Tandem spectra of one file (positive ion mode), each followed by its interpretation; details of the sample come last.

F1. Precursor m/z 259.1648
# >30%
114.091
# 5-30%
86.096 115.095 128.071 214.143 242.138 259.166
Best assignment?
C12H23N2O4+; most likely C12H22N2O4 as [M+H]+. No structure assigned. Estimated probability 0.96. Eluted at 96 s.
Possible structures for C12H22N2O4 [M+H]+ (probability): NC(=O)CCCCC(=O)NCCCCCC(=O)O (in silico) 0.11 | not listed 0.89
Annotated peaks: 259.166: C12H23N2O4+ precursor | 242.138: C12H20NO4+ | 214.143: C11H20NO3+ | 128.071: C6H10NO2+ | 114.091: C6H12NO+ | 86.096: C5H12N+

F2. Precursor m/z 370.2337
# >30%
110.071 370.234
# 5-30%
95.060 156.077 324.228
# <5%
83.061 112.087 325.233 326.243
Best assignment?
Tentative composition C18H32N3O5+. Estimated probability 0.84. Eluted at 126 s.
Annotated peaks: 370.234: C18H32N3O5+ precursor | 326.243: C17H32N3O3+ | 324.228: C17H30N3O3+ | 156.077: C6H10N3O2+ | 112.087: C5H10N3+ | 110.071: C5H8N3+ | 95.060: C5H7N2+ | 83.061: C4H7N2+

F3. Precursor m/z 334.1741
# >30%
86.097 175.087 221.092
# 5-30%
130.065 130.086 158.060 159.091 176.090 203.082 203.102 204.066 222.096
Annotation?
C17H24N3O4+; most likely C17H23N3O4 as [M+H]+. No structure assigned. Estimated probability 0.97. Eluted at 69 s.
Possible structures for C17H23N3O4 [M+H]+ (probability): CC(C)CC(N)C(=O)NC(CC1C(=O)Nc2ccccc21)C(=O)O (in silico) 0.11 | not listed 0.89
Annotated peaks: 221.092: C11H13N2O3+ | 204.066: C11H10NO3+ | 203.102: C8H15N2O4+ | 203.082: C11H11N2O2+ | 175.087: C10H11N2O+ | 159.091: C10H11N2+ | 158.060: C10H8NO+ | 130.086: C6H12NO2+ | 130.065: C9H8N+ | 86.097: C5H12N+

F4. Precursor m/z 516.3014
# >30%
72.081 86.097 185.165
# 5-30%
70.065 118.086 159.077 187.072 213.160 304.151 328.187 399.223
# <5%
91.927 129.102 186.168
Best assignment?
C23H42N5O8+; most likely C23H41N5O8 as [M+H]+. No structure assigned. Estimated probability 0.98. Eluted at 128 s.
Annotated peaks: 399.223: C18H31N4O6+ | 328.187: C15H26N3O5+ | 304.151: C12H22N3O6+ | 213.160: C11H21N2O2+ | 187.072: C7H11N2O4+ | 185.165: C10H21N2O+ | 159.077: C6H11N2O3+ | 129.102: C6H13N2O+ | 118.086: C5H12NO2+ | 86.097: C5H12N+ | 72.081: C4H10N+ | 70.065: C4H8N+

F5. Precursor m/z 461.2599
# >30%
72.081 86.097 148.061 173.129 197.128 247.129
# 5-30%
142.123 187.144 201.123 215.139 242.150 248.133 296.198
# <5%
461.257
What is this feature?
C20H37N4O8+; most likely C20H36N4O8 as [M+H]+. No structure assigned. Likely class: Polypeptides. Estimated probability 1.00. Eluted at 100 s.
Possible structures for C20H36N4O8 [M+H]+ (probability): CC(C)CC(N)C(=O)NC(C(=O)NC(C(=O)NC(CCC(=O)O)C(=O)O)C(C)C)C(C)O (in silico) 0.07 | CCC(C)C(N)C(=O)NC(C(=O)NC(C(=O)NC(CCC(=O)O)C(=O)O)C(C)C)C(C)O (in silico) 0.04 | not listed 0.89
Annotated peaks: 461.257: C20H37N4O8+ precursor | 296.198: C15H26N3O3+ | 247.129: C10H19N2O5+ | 242.150: C11H20N3O3+ | 215.139: C10H19N2O3+ | 201.123: C9H17N2O3+ | 197.128: C10H17N2O2+ | 187.144: C9H19N2O2+ | 173.129: C8H17N2O2+ | 148.061: C5H10NO4+ | 142.123: C8H16NO+ | 86.097: C5H12N+ | 72.081: C4H10N+

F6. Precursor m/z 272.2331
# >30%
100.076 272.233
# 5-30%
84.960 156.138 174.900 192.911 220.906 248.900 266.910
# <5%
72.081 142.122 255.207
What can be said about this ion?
Composition C14H30N3O2+; not identified further. Estimated probability 0.93. Eluted at 84 s.
Annotated peaks: 272.233: C14H30N3O2+ precursor | 255.207: C14H27N2O2+ | 156.138: C9H18NO+ | 142.122: C8H16NO+ | 100.076: C5H10NO+ | 72.081: C4H10N+

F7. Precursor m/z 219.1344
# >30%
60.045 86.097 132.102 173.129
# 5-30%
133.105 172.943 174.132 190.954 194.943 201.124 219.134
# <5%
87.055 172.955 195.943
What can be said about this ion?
C9H18N2O4, seen as [M+H]+. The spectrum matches Serylleucine, CC(C)CC(NC(=O)C(N)CO)C(=O)O (MSI level 2). Regioisomers cannot be ruled out by MS2. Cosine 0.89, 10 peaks. Eluted at 32 s.
Annotated peaks: 219.134: C9H19N2O4+ precursor | 201.124: C9H17N2O3+ | 173.129: C8H17N2O2+ | 132.102: C6H14NO2+ | 87.055: C3H7N2O+ | 86.097: C5H12N+ | 60.045: C2H6NO+

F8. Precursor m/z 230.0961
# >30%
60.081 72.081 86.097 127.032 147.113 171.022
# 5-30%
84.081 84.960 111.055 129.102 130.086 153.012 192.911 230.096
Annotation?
Composition C9H16N3O2S+; not identified further. Estimated probability 0.98. Eluted at 36 s.
Possible structures for C9H16N3O2S [M+H]+ (probability): Ergothioneine, C[N+](C)(C)C(Cc1c[nH]c(=S)[nH]1)C(=O)O 0.18 | not listed 0.82
Annotated peaks: 230.096: C9H16N3O2S+ precursor | 171.022: C6H7N2O2S+ | 153.012: C6H5N2OS+ | 130.086: C6H12NO2+ | 129.102: C6H13N2O+ | 127.032: C5H7N2S+ | 111.055: C5H7N2O+ | 86.097: C5H12N+ | 84.081: C5H10N+ | 72.081: C4H10N+ | 60.081: C3H10N+

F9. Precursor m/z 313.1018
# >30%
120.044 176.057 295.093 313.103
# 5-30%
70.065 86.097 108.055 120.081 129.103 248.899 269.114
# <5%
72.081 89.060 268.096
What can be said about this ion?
[M+H]+ of C14H12N6O3: Pteroic acid, Nc1nc(O)c2nc(CNc3ccc(C(=O)O)cc3)cnc2n1. Estimated probability 0.92. Eluted at 116 s.
Possible structures for C14H12N6O3 [M+H]+ (probability): Pteroic acid, Nc1nc(O)c2nc(CNc3ccc(C(=O)O)cc3)cnc2n1 0.92 | not listed 0.08
Annotated peaks: 313.103: C14H13N6O3+ precursor | 295.093: C14H11N6O2+ | 269.114: C13H13N6O+ | 176.057: C7H6N5O+ from *Cc1cnc2nc(N)nc(O)c2n1 | 120.081: C8H10N+ | 120.044: C7H6NO+ | 108.055: C5H6N3+ | 70.065: C4H8N+

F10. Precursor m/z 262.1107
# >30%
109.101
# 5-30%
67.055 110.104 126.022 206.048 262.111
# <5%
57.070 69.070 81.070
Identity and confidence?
Composition C11H20NO4S+; not identified further. Estimated probability 0.99. Eluted at 97 s.
Annotated peaks: 262.111: C11H20NO4S+ precursor | 206.048: C7H12NO4S+ | 126.022: C2H8NO3S+ | 109.101: C8H13+ | 81.070: C6H9+ | 69.070: C5H9+ | 67.055: C5H7+ | 57.070: C4H9+

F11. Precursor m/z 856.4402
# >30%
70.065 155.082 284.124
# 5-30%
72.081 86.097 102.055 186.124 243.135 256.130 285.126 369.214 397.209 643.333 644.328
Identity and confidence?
C37H62N9O14+; most likely C37H61N9O14 as [M+H]+. No structure assigned. Estimated probability 0.96. Eluted at 134 s.
Annotated peaks: 284.124: C12H18N3O5+ | 186.124: C8H16N3O2+ | 155.082: C7H11N2O2+ | 102.055: C4H8NO2+ | 86.097: C5H12N+ | 72.081: C4H10N+ | 70.065: C4H8N+

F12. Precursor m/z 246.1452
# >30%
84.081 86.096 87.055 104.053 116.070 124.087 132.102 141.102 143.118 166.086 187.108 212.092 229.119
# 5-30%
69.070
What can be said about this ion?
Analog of aspartylleucine (CC(C)CC(NC(=O)C(N)CC(=O)O)C(=O)O); mass difference -0.9840, +HN -O. Ion C10H20N3O4+, neutral C10H19N3O4. The link is tentative. Eluted at 35 s.
Annotated peaks: 229.119: C10H17N2O4+ | 187.108: C8H15N2O3+ | 166.086: C9H12NO2+ | 143.118: C7H15N2O+ | 141.102: C7H13N2O+ | 132.102: C6H14NO2+ | 116.070: C5H10NO2+ | 87.055: C3H7N2O+ | 86.096: C5H12N+ | 84.081: C5H10N+ | 69.070: C5H9+

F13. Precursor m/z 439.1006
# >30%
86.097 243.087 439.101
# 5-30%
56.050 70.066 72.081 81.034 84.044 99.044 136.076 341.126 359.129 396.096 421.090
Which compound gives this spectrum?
C17H20N4O8P+; most likely C17H19N4O8P as [M+H]+. No structure assigned. Estimated probability 0.90. Eluted at 111 s.
Possible structures for C17H19N4O8P [M+H]+ (probability): Cc1cc2nc3c(O)nc(=O)nc-3n(CC(O)C(O)C3COP(=O)(O)O3)c2cc1C 0.14 | Cc1cc2nc3c(=O)[nH]c(=O)nc-3n(CC(O)C3OP(=O)(O)OCC3O)c2cc1C (in silico) 0.03 | not listed 0.83
Annotated peaks: 439.101: C17H20N4O8P+ precursor | 421.090: C17H18N4O7P+ | 396.096: C16H19N3O7P+ | 341.126: C17H17N4O4+ | 136.076: C8H10NO+ | 99.044: C5H7O2+ | 86.097: C5H12N+ | 84.044: C4H6NO+ | 81.034: C5H5O+ | 72.081: C4H10N+ | 70.066: C4H8N+ | 56.050: C3H6N+

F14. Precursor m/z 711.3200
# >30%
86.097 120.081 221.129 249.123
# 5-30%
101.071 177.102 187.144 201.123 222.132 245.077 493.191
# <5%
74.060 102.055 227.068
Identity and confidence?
C31H47N6O13+; most likely C31H46N6O13 as [M+H]+. No structure assigned. Estimated probability 0.95. Eluted at 129 s.
Annotated peaks: 249.123: C13H17N2O3+ | 227.068: C10H7N6O+ | 221.129: C12H17N2O2+ | 201.123: C9H17N2O3+ | 187.144: C9H19N2O2+ | 177.102: C10H13N2O+ | 120.081: C8H10N+ | 102.055: C4H8NO2+ | 101.071: C4H9N2O+ | 86.097: C5H12N+ | 74.060: C3H8NO+

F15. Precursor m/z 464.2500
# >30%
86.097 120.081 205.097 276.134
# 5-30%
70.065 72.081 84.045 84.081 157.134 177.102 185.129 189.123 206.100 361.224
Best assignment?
C22H34N5O6+; most likely C22H33N5O6 as [M+H]+. No structure assigned. Estimated probability 0.95. Eluted at 130 s.
Possible structures for C22H33N5O6 [M+H]+ (probability): CCC(C)C(NC(=O)C(C)NC(=O)CNC(=O)C(N)Cc1ccccc1)C(=O)NCC(=O)O (in silico) 0.16 | not listed 0.84
Annotated peaks: 361.224: C19H29N4O3+ | 276.134: C14H18N3O3+ | 205.097: C11H13N2O2+ | 189.123: C8H17N2O3+ | 185.129: C9H17N2O2+ | 177.102: C10H13N2O+ | 157.134: C8H17N2O+ | 120.081: C8H10N+ | 86.097: C5H12N+ | 84.081: C5H10N+ | 84.045: C4H6NO+ | 72.081: C4H10N+ | 70.065: C4H8N+

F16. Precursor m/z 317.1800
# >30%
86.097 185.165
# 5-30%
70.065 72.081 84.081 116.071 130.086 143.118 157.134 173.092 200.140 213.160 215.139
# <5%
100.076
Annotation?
C13H25N4O5+; most likely C13H24N4O5 as [M+H]+. No structure assigned. Estimated probability 0.93. Eluted at 33 s.
Annotated peaks: 215.139: C10H19N2O3+ | 213.160: C11H21N2O2+ | 200.140: C9H18N3O2+ | 185.165: C10H21N2O+ | 173.092: C7H13N2O3+ | 157.134: C8H17N2O+ | 143.118: C7H15N2O+ | 130.086: C6H12NO2+ | 116.071: C5H10NO2+ | 100.076: C5H10NO+ | 86.097: C5H12N+ | 84.081: C5H10N+ | 72.081: C4H10N+ | 70.065: C4H8N+

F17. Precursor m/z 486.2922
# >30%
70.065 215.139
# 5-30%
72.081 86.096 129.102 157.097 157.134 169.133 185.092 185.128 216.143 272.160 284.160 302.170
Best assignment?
C22H40N5O7+; most likely C22H39N5O7 as [M+H]+. No structure assigned. Estimated probability 0.99. Eluted at 121 s.
Possible structures for C22H39N5O7 [M+H]+ (probability): CC(C)CC(NC(=O)C(C)N)C(=O)NC(CO)C(=O)N1CCCC1C(=O)NC(C(=O)O)C(C)C (in silico) 0.06 | CC(C)CC(N)C(=O)NC(C)C(=O)NC(CO)C(=O)N1CCCC1C(=O)NC(C(=O)O)C(C)C (in silico) 0.06 | not listed 0.88
Annotated peaks: 302.170: C13H24N3O5+ | 284.160: C13H22N3O4+ | 272.160: C12H22N3O4+ | 215.139: C10H19N2O3+ | 185.128: C9H17N2O2+ | 185.092: C8H13N2O3+ | 169.133: C9H17N2O+ | 157.134: C8H17N2O+ | 157.097: C7H13N2O2+ | 129.102: C6H13N2O+ | 86.096: C5H12N+ | 72.081: C4H10N+ | 70.065: C4H8N+

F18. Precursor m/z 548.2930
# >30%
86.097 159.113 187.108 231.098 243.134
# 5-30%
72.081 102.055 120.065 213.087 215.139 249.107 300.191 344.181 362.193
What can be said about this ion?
C23H42N5O10+; most likely C23H41N5O10 as [M+H]+. No structure assigned. Likely class: Carboxylic acids and derivatives. Estimated probability 0.93. Eluted at 113 s.
Possible structures for C23H41N5O10 [M+H]+ (probability): CC(C)CC(NC(=O)C(NC(=O)C(N)CO)C(C)C)C(=O)NC(CCC(=O)O)C(=O)NC(C(=O)O)C(C)O (in silico) 0.14 | not listed 0.86
Annotated peaks: 362.193: C15H28N3O7+ | 344.181: C15H26N3O6+ | 300.191: C14H26N3O4+ | 249.107: C9H17N2O6+ | 243.134: C11H19N2O4+ | 231.098: C9H15N2O5+ | 215.139: C10H19N2O3+ | 213.087: C9H13N2O4+ | 187.108: C8H15N2O3+ | 159.113: C7H15N2O2+ | 120.065: C4H10NO3+ | 102.055: C4H8NO2+ | 86.097: C5H12N+ | 72.081: C4H10N+

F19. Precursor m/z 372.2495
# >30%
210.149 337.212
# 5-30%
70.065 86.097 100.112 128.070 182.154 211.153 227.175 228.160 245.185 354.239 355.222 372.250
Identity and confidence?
Composition C18H34N3O5+; not identified further. Estimated probability 0.99. Eluted at 130 s.
Annotated peaks: 372.250: C18H34N3O5+ precursor | 355.222: C18H31N2O5+ | 354.239: C18H32N3O4+ | 337.212: C18H29N2O4+ | 245.185: C12H25N2O3+ | 228.160: C12H22NO3+ | 227.175: C12H23N2O2+ | 210.149: C12H20NO2+ | 182.154: C11H20NO+ | 128.070: C6H10NO2+ | 100.112: C6H14N+ | 86.097: C5H12N+ | 70.065: C4H8N+

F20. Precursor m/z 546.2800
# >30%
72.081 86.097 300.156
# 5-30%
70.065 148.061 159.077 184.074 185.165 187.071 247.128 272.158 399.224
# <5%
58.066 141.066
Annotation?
C23H40N5O10+; most likely C23H39N5O10 as [M+H]+. No structure assigned. Estimated probability 0.96. Eluted at 101 s.
Possible structures for C23H39N5O10 [M+H]+ (probability): CCC(C)C(NC(=O)C(CCC(=O)O)NC(=O)CN)C(=O)NC(C(=O)NC(CCC(=O)O)C(=O)O)C(C)C (in silico) 0.13 | not listed 0.87
Annotated peaks: 300.156: C13H22N3O5+ | 272.158: C7H22N5O6+ | 247.128: C10H19N2O5+ | 187.071: C7H11N2O4+ | 185.165: C10H21N2O+ | 159.077: C6H11N2O3+ | 141.066: C6H9N2O2+ | 86.097: C5H12N+ | 72.081: C4H10N+ | 70.065: C4H8N+ | 58.066: C3H8N+

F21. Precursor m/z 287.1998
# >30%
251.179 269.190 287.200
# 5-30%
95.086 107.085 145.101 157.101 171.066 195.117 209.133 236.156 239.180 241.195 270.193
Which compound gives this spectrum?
Composition C19H27O2+; not identified further. Estimated probability 0.98. Eluted at 129 s.
Annotated peaks: 287.200: C19H27O2+ precursor | 269.190: C19H25O+ | 251.179: C19H23+ | 241.195: C18H25+ | 239.180: C18H23+ | 236.156: C18H20+• | 209.133: C16H17+ | 157.101: C12H13+ | 145.101: C11H13+ | 107.085: C8H11+ | 95.086: C7H11+

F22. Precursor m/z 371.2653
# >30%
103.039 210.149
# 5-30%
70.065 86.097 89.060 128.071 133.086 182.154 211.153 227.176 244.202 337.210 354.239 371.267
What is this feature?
Tentative composition C18H35N4O4+. Estimated probability 0.72. Eluted at 116 s.
Annotated peaks: 371.267: C18H35N4O4+ precursor | 354.239: C18H32N3O4+ | 244.202: C12H26N3O2+ | 227.176: C12H23N2O2+ | 210.149: C12H20NO2+ | 182.154: C11H20NO+ | 128.071: C6H10NO2+ | 103.039: C4H7O3+ | 86.097: C5H12N+ | 70.065: C4H8N+

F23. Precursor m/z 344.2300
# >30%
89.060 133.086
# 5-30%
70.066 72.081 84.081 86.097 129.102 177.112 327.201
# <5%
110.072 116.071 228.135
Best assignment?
Composition C14H34NO8+; not identified further. Estimated probability 1.00. Eluted at 111 s.
Annotated peaks: 327.201: C14H31O8+ | 177.112: C8H17O4+ | 133.086: C6H13O3+ | 89.060: C4H9O2+

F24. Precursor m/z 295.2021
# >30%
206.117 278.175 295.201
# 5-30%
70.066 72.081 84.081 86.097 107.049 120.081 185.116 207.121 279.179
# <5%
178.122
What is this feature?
Composition C16H27N2O3+; not identified further. Estimated probability 0.99. Eluted at 97 s.
Annotated peaks: 295.201: C16H27N2O3+ precursor | 278.175: C16H24NO3+ | 206.117: C12H16NO2+ | 185.116: C10H17O3+ | 178.122: C11H16NO+ | 120.081: C8H10N+ | 107.049: C7H7O+ | 86.097: C5H12N+ | 84.081: C5H10N+ | 72.081: C4H10N+ | 70.066: C4H8N+

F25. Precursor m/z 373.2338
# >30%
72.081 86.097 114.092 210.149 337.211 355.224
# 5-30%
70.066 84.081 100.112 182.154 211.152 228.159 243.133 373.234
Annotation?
Tentative composition C18H33N2O6+. Estimated probability 0.76. Eluted at 145 s.
Annotated peaks: 373.234: C18H33N2O6+ precursor | 355.224: C18H31N2O5+ | 337.211: C18H29N2O4+ | 243.133: C11H19N2O4+ | 228.159: C12H22NO3+ | 210.149: C12H20NO2+ | 182.154: C11H20NO+ | 114.092: C6H12NO+ | 100.112: C6H14N+ | 86.097: C5H12N+ | 84.081: C5H10N+ | 72.081: C4H10N+ | 70.066: C4H8N+

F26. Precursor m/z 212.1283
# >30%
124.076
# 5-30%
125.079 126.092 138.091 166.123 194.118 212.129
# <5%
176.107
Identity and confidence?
Composition C11H18NO3+; not identified further. Estimated probability 1.00. Eluted at 132 s.
Annotated peaks: 212.129: C11H18NO3+ precursor | 194.118: C11H16NO2+ | 176.107: C11H14NO+ | 166.123: C10H16NO+ | 138.091: C8H12NO+ | 126.092: C7H12NO+ | 124.076: C7H10NO+

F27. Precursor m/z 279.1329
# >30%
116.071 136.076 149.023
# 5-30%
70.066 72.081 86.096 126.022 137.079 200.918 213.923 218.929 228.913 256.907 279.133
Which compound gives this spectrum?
C14H19N2O4+; most likely C14H18N2O4 as [M+H]+. No structure assigned. Likely class: Carboxylic acids and derivatives. Estimated probability 0.98. Eluted at 38 s.
Possible structures for C14H18N2O4 [M+H]+ (probability): tyrosyl-proline, NC(Cc1ccc(O)cc1)C(=O)N1CCCC1C(=O)O 0.30 | not listed 0.70
Annotated peaks: 279.133: C14H19N2O4+ precursor | 149.023: C8H5O3+ | 136.076: C8H10NO+ | 116.071: C5H10NO2+ | 86.096: C5H12N+ | 72.081: C4H10N+ | 70.066: C4H8N+

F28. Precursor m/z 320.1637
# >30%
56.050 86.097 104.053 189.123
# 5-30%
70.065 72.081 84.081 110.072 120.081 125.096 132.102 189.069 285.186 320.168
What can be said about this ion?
C13H26N3O4S+; most likely C13H25N3O4S as [M+H]+. No structure assigned. Likely class: Carboxylic acids and derivatives. Estimated probability 0.95. Eluted at 126 s.
Annotated peaks: 189.123: C8H17N2O3+ | 189.069: C7H13N2O2S+ | 132.102: C6H14NO2+ | 125.096: C8H13O+ | 120.081: C8H10N+ | 110.072: C5H8N3+ | 104.053: C4H10NS+ | 86.097: C5H12N+ | 84.081: C5H10N+ | 72.081: C4H10N+ | 70.065: C4H8N+ | 56.050: C3H6N+

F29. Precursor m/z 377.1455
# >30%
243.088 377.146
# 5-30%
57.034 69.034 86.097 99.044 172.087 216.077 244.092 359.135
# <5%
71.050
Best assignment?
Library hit: Riboflavin; C17H20N4O6; [M+H]+; Cc1cc2nc3c(O)nc(=O)nc-3n(CC(O)C(O)C(O)CO)c2cc1C. Regioisomers cannot be ruled out by MS2. Eluted at 124 s.
Annotated peaks: 377.146: C17H21N4O6+ precursor | 359.135: C17H19N4O5+ | 216.077: C11H10N3O2+ | 172.087: C10H10N3+ | 99.044: C5H7O2+ | 71.050: C4H7O+ | 69.034: C4H5O+ | 57.034: C3H5O+

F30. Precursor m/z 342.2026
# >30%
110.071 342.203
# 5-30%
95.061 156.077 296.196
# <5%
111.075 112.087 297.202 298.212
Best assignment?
C16H28N3O5+; most likely C16H27N3O5 as [M+H]+. No structure assigned. Estimated probability 0.88. Eluted at 49 s.
Possible structures for C16H27N3O5 [M+H]+ (probability): O=C(CC(O)CCCCCCCO)NC(Cc1cnc[nH]1)C(=O)O (in silico) 0.16 | not listed 0.84
Annotated peaks: 342.203: C16H28N3O5+ precursor | 298.212: C15H28N3O3+ | 296.196: C15H26N3O3+ | 156.077: C6H10N3O2+ | 112.087: C5H10N3+ | 110.071: C5H8N3+ | 95.061: C5H7N2+

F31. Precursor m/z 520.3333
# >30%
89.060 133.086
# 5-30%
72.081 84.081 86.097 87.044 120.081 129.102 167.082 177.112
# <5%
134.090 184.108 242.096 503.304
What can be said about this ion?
Composition C22H50NO12+; not identified further. Estimated probability 0.98. Eluted at 142 s.
Annotated peaks: 503.304: C22H47O12+ | 177.112: C8H17O4+ | 133.086: C6H13O3+ | 89.060: C4H9O2+ | 87.044: C4H7O2+

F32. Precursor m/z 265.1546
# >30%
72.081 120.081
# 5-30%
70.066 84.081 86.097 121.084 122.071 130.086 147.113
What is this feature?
C14H20N2O3, [M+H]+: Phenylalanylvaline or an isomer (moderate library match). CC(C)C(NC(=O)C(N)Cc1ccccc1)C(=O)O. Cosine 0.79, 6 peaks. Eluted at 94 s.
Annotated peaks: 120.081: C8H10N+ | 86.097: C5H12N+ | 84.081: C5H10N+ | 72.081: C4H10N+ | 70.066: C4H8N+

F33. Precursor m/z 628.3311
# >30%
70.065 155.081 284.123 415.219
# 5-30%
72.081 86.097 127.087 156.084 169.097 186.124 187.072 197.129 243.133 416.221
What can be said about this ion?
C27H46N7O10+; most likely C27H45N7O10 as [M+H]+. No structure assigned. Estimated probability 0.91. Eluted at 127 s.
Annotated peaks: 415.219: C18H31N4O7+ | 284.123: C12H18N3O5+ | 243.133: C11H19N2O4+ | 197.129: C10H17N2O2+ | 186.124: C8H16N3O2+ | 169.097: C8H13N2O2+ | 155.081: C7H11N2O2+ | 127.087: C6H11N2O+ | 86.097: C5H12N+ | 72.081: C4H10N+ | 70.065: C4H8N+

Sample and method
Sample origin: Mus musculus
Instrument: Q Exactive
Preparation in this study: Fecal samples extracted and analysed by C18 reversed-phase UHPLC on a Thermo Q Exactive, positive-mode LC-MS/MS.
Strain: C57BL/6N
Method: C18 RP UHPLC, Q Exactive, positive mode
Time: day 4 of sleep disruption
Latitude and longitude as deposited: 42.06 N, 87.67 W
Medium: high-fat diet
Material: feces
Treatment: sleep disruption
Title: ONR MouseStudy
